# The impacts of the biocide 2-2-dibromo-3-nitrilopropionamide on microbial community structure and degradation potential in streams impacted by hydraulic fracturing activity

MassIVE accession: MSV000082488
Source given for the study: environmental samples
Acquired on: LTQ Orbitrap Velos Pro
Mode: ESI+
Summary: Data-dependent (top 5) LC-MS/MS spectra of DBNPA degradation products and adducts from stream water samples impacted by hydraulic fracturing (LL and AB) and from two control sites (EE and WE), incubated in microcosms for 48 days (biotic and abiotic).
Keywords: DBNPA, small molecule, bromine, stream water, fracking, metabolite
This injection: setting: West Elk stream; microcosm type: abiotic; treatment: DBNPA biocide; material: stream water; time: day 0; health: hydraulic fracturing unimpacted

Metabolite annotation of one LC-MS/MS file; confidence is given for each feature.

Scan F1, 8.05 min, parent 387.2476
strong, >20%:
337.2128 [C18H29N2O4+ (CH6O2 lost)], 355.2236 [C18H31N2O5+ (CH4O lost)], 369.2390 [C19H33N2O5+ (H2O lost)]
medium, 5-20%:
338.2162, 370.2426
weak, <5%:
210.1493, 227.1759, 228.1599, 242.1757, 356.2271
Call: Likely formula C19H34N2O6 ([M+H]+, ion C19H35N2O6+).
Candidates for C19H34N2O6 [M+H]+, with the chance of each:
  COC(=O)CCCCC(=O)NCCCCCCNC(=O)CCCCC(=O)O (in silico), p=14%
  none of these, p=86%

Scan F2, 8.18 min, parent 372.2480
strong, >20%:
337.2127 [C18H29N2O4+ (H2O + NH3 lost)], 354.2394 [C18H32N3O4+ (H2O lost)], 355.2235 [C18H31N2O5+ (NH3 lost)]
medium, 5-20%:
245.1863 [C12H25N2O3+ (C6H9NO2 lost)], 336.2288 [C18H30N3O3+ (2 H2O lost)]
weak, <5%:
227.1758 [C12H23N2O2+ (C6H11NO3 lost)], 241.1551, 244.2024, 338.2160
Call: Likely formula C18H33N3O5 ([M+H]+, ion C18H34N3O5+).

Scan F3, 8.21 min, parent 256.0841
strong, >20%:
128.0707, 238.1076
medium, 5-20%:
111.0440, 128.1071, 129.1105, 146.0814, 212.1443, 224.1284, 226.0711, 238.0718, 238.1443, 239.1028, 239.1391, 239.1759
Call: Unassigned.

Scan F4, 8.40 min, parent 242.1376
strong, >20%:
114.0913 [C6H12NO+ (C6H8O3 lost)], 210.1489, 224.1282 [C12H18NO3+ (H2O lost)]
medium, 5-20%:
96.0807 [C6H10N+ (C6H10O4 lost)], 206.1176 [C12H16NO2+ (2 H2O lost)], 224.0917, 225.1313
weak, <5%:
97.0648, 128.0705, 196.1081, 212.1030, 214.1627, 224.1490, 225.0869
Call: Composition C12H20NO4+; not identified further. May be an in-source fragment.

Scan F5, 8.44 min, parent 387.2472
strong, >20%:
337.2124 [C18H29N2O4+ (CH6O2 lost)], 355.2232 [C18H31N2O5+ (CH4O lost)], 369.2385 [C19H33N2O5+ (H2O lost)]
weak, <5%:
210.1491, 227.1756, 228.1596, 242.1753
Call: Likely formula C19H34N2O6 ([M+H]+, ion C19H35N2O6+).
Candidates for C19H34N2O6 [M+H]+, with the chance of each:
  COC(=O)CCCCC(=O)NCCCCCCNC(=O)CCCCC(=O)O (in silico), p=14%
  none of these, p=86%

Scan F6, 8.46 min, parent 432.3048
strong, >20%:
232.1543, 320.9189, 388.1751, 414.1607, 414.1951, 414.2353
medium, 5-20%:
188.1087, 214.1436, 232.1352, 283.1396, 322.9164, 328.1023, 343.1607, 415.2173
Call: Not annotated.

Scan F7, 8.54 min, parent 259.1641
strong, >20%:
114.0913 [C6H12NO+ (C6H11NO3 lost)], 242.1387 [C12H20NO4+ (NH3 lost)]
medium, 5-20%:
128.0706 [C6H10NO2+ (C6H13NO2 lost)], 224.1282 [C12H18NO3+ (H2O + NH3 lost)], 241.1548 [C12H21N2O3+ (H2O lost)]
Call: Likely formula C12H22N2O4 ([M+H]+, ion C12H23N2O4+).
Candidates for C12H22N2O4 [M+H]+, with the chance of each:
  NC(=O)CCCCC(=O)NCCCCCC(=O)O (in silico), p=12%
  none of these, p=88%

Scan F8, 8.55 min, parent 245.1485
strong, >20%:
100.0757 [C5H10NO+ (C6H11NO3 lost)], 228.1230 [C11H18NO4+ (NH3 lost)]
medium, 5-20%:
128.0707 [C6H10NO2+ (C5H11NO2 lost)], 181.0972 [C9H13N2O2+ (C2H8O2 lost)], 210.1126 [C11H16NO3+ (H2O + NH3 lost)], 227.1393 [C11H19N2O3+ (H2O lost)]
weak, <5%:
209.1649
Call: Composition C11H21N2O4+; not identified further.

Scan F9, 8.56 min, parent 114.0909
strong, >20%:
72.0807 [C4H10N+ (C2H2O lost)], 86.0600 [C4H8NO+ (C2H4 lost)], 96.0807 [C6H10N+ (H2O lost)], 97.0841
medium, 5-20%:
70.0650 [C4H8N+ (C2H4O lost)], 79.0542 [C6H7+ (H2O + NH3 lost)], 86.0963 [C5H12N+ (CO lost)], 97.0648 [C6H9O+ (NH3 lost)]
weak, <5%:
53.0275, 73.0430, 92.0898, 103.9974, 111.0410, 111.9019
Call: Composition C6H12NO+; not identified further. May be an in-source fragment of F7.

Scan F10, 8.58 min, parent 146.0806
strong, >20%:
86.0963, 87.0440 [C4H7O2+ (C2H5NO lost)], 128.0704 [C6H10NO2+ (H2O lost)], 129.0739
medium, 5-20%:
68.0701, 101.0597 [C5H9O2+ (CH3NO lost)], 104.0707 [C4H10NO2+ (C2H2O lost)], 128.0819, 133.1039
Call: Likely formula C6H11NO3 ([M+H]+, ion C6H12NO3+).

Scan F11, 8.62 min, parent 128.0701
strong, >20%:
82.0650 [C5H8N+ (CH2O2 lost)], 100.0756 [C5H10NO+ (CO lost)], 110.0600 [C6H8NO+ (H2O lost)], 111.0440 [C6H7O2+ (NH3 lost)], 128.0706 [C6H10NO2+ precursor]
Call: Composition C6H10NO2+; not identified further.

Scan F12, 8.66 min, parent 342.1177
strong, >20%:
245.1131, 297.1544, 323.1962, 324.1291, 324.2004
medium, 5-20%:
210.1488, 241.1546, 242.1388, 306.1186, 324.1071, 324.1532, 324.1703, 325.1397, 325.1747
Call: Unknown.

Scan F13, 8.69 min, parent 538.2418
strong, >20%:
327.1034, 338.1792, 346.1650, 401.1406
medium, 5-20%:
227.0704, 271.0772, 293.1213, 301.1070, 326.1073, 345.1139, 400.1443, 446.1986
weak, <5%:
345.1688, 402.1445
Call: Unassigned.

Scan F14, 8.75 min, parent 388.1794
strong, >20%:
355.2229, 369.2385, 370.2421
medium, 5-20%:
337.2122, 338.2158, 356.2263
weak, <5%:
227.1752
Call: Not annotated.

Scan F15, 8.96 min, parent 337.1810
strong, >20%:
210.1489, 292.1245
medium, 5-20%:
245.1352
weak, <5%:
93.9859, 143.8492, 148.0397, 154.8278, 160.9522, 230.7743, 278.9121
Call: Unassigned.

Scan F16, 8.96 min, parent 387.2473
strong, >20%:
337.2124 [C18H29N2O4+ (CH6O2 lost)], 355.2232 [C18H31N2O5+ (CH4O lost)], 369.2385 [C19H33N2O5+ (H2O lost)]
weak, <5%:
227.1756
Call: Likely formula C19H34N2O6 ([M+H]+, ion C19H35N2O6+).
Candidates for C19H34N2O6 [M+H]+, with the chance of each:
  COC(=O)CCCCC(=O)NCCCCCCNC(=O)CCCCC(=O)O (in silico), p=14%
  none of these, p=86%

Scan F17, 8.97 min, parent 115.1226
strong, >20%:
72.0807 [C4H10N+ (C2H5N lost)], 98.0964 [C6H12N+ (NH3 lost)]
medium, 5-20%:
70.0651 [C4H8N+ (C2H7N lost)], 73.0841, 97.0759
weak, <5%:
67.0902, 77.8912, 82.0637, 98.8986, 106.0200, 113.1515
Call: Composition C6H15N2+; not identified further.

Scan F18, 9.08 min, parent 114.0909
strong, >20%:
72.0807 [C4H10N+ (C2H2O lost)], 86.0600 [C4H8NO+ (C2H4 lost)]
medium, 5-20%:
86.0964 [C5H12N+ (CO lost)], 96.0807 [C6H10N+ (H2O lost)], 97.0649 [C6H9O+ (NH3 lost)], 97.0842
weak, <5%:
58.0288, 70.0651
Call: Composition C6H12NO+; not identified further.

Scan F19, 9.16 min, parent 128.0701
strong, >20%:
82.0651 [C5H8N+ (CH2O2 lost)], 100.0757 [C5H10NO+ (CO lost)], 110.0601 [C6H8NO+ (H2O lost)], 111.0440 [C6H7O2+ (NH3 lost)], 128.0707 [C6H10NO2+ precursor]
Call: Composition C6H10NO2+; not identified further.

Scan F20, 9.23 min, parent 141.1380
strong, >20%:
96.0808 [C6H10N+ (C2H7N lost)], 98.0964 [C6H12N+ (C2H5N lost)], 112.0995, 124.1121 [C8H14N+ (NH3 lost)]
medium, 5-20%:
97.0760 [C5H9N2+ (C3H8 lost)], 100.1120 [C6H14N+ (C2H3N lost)], 111.0917 [C6H11N2+ (C2H6 lost)]
weak, <5%:
70.0651 [C4H8N+ (C4H9N lost)], 113.1073, 124.0393
Call: Likely formula C8H16N2 ([M+H]+, ion C8H17N2+).

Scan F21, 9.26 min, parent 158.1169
strong, >20%:
98.0964 [C6H12N+ (C2H4O2 lost)], 114.0913 [C6H12NO+ (C2H4O lost)], 140.1070 [C8H14NO+ (H2O lost)]
medium, 5-20%:
90.0549 [C3H8NO2+ (C5H8 lost)], 100.0756 [C5H10NO+ (C3H6O lost)], 113.0597 [C6H9O2+ (C2H7N lost)], 141.0911 [C8H13O2+ (NH3 lost)]
weak, <5%:
72.0807, 112.0757, 112.0869, 112.1121, 113.1074, 116.0704, 140.0706
Call: Likely formula C8H15NO2 ([M+H]+, ion C8H16NO2+).

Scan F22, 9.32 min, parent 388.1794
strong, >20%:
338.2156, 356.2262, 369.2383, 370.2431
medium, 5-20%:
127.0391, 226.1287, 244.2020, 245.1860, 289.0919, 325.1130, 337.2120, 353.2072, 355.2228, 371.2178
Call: Unknown.

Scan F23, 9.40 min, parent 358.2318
strong, >20%:
323.1965 [C17H27N2O4+ (H2O + NH3 lost)], 340.2231 [C17H30N3O4+ (H2O lost)], 341.2071 [C17H29N2O5+ (NH3 lost)]
weak, <5%:
231.1704 [C11H23N2O3+ (C6H9NO2 lost)], 244.2021 [C12H26N3O2+ (C5H6O3 lost)]
Call: Likely formula C17H31N3O5 ([M+H]+, ion C17H32N3O5+).

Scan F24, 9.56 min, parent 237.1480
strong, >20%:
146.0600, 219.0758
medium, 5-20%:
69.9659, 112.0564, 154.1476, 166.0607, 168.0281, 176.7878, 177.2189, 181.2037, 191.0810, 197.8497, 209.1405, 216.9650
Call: Unknown.

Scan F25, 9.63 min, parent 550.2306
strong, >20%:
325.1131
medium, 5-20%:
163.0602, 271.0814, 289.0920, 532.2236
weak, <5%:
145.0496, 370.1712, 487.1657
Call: Unknown.

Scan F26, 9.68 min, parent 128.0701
strong, >20%:
82.0650 [C5H8N+ (CH2O2 lost)], 100.0756 [C5H10NO+ (CO lost)], 110.0600 [C6H8NO+ (H2O lost)], 111.0440 [C6H7O2+ (NH3 lost)], 128.0706 [C6H10NO2+ precursor]
Call: Composition C6H10NO2+; not identified further.

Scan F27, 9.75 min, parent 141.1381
strong, >20%:
96.0808 [C6H10N+ (C2H7N lost)], 97.0760 [C5H9N2+ (C3H8 lost)], 98.0964 [C6H12N+ (C2H5N lost)], 112.0995, 124.1121 [C8H14N+ (NH3 lost)]
medium, 5-20%:
70.0651 [C4H8N+ (C4H9N lost)], 100.1120 [C6H14N+ (C2H3N lost)], 111.0917 [C6H11N2+ (C2H6 lost)], 113.1073 [C6H13N2+ (C2H4 lost)]
weak, <5%:
72.0807 [C4H10N+ (C4H7N lost)], 84.0808, 113.0710, 124.0394, 141.1389 [C8H17N2+ precursor]
Call: Likely formula C8H16N2 ([M+H]+, ion C8H17N2+).

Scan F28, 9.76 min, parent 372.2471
strong, >20%:
337.2121 [C18H29N2O4+ (H2O + NH3 lost)], 354.2387 [C18H32N3O4+ (H2O lost)], 355.2227 [C18H31N2O5+ (NH3 lost)]
medium, 5-20%:
241.1547 [C12H21N2O3+ (C6H13NO2 lost)], 245.1859 [C12H25N2O3+ (C6H9NO2 lost)], 336.2280 [C18H30N3O3+ (2 H2O lost)]
weak, <5%:
227.1754, 242.1388 [C12H20NO4+ (C6H14N2O lost)]
Call: Likely formula C18H33N3O5 ([M+H]+, ion C18H34N3O5+).

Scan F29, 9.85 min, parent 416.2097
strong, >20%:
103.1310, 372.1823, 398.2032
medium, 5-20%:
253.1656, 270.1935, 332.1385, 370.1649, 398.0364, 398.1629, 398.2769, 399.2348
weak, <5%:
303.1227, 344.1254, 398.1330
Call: No annotation.

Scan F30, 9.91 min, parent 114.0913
strong, >20%:
72.0807 [C4H10N+ (C2H2O lost)], 85.0760
medium, 5-20%:
86.0600 [C4H8NO+ (C2H4 lost)], 86.0964 [C5H12N+ (CO lost)], 96.0807 [C6H10N+ (H2O lost)]
weak, <5%:
70.0651, 97.0649, 97.0842, 111.0090
Call: Composition C6H12NO+; not identified further.
